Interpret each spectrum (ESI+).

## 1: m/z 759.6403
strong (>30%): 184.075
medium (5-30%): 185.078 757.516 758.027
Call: [M+H]+ of SM 38:1;O2, C43H87N2O6P (rule-based lipid annotation). tR 563 s.

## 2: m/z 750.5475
strong (>30%): 203.179 [C15H23+] 361.276 [C26H35N+•] 362.279 387.291
medium (5-30%): 91.052 117.092 [C6H13O2+] 129.054 [C6H9O3+] 131.089 147.115 184.074 [C5H15NO4P+] 199.148 [C15H19+] 213.160 292.301 [C20H38N+] 388.287 [C24H38NO3+] 389.249 [C27H33O2+] 389.299 390.282 609.524 [C41H69O3+]
Call: Ion formula C43H77NO7P+; adduct and structure open. Likely class: Glycerophospholipids. (p = 1.00). tR 566 s.

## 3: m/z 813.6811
strong (>30%): 184.073 [C5H15NO4P+]
medium (5-30%): 175.136 185.075 186.123 207.998 313.199 447.293 503.322 [C25H48N2O6P+] 505.333 621.409 679.455
weak (<5%): 117.093 367.273 407.296 [C28H39O2+] 426.313 [C24H45NO3P+] 629.558
Call: Level 3: SM 42:2;O2 | C47H93N2O6P | [M+H]+. Only the total of carbons and double bonds is known. tR 586 s.

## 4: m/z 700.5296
strong (>30%): 337.274 [C21H37O3+] 338.277
medium (5-30%): 87.046 109.102 137.132 [C10H17+] 149.133 [C11H17+] 184.075 223.058 263.234 279.269 [C19H35O+] 280.273 339.283 355.069 359.026 364.262 559.503 605.555
weak (<5%): 262.874
Call: Ion formula C39H75NO7P+; adduct and structure open. Likely class: Glycerophospholipids. (p = 1.00). tR 592 s.

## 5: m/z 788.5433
strong (>30%): 184.073 603.534 [C39H71O4+]
medium (5-30%): 95.088 185.076 604.536 605.549 [C39H73O4+] 606.557
weak (<5%): 109.102 [C8H13+]
Call: Level 3: PS 36:2 | C42H78NO10P | [M+H]+. tR 729 s.

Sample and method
Organism or sample type: Homo sapiens
Acquired on: maXis
Study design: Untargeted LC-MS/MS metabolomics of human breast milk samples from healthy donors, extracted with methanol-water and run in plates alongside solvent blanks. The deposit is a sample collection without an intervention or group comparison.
This injection: method: positive ESI, C18 RP-UPLC, maXis Impact, 5 uL injection; extract: methanol-water (4:1); material: breast milk; clinical group: healthy
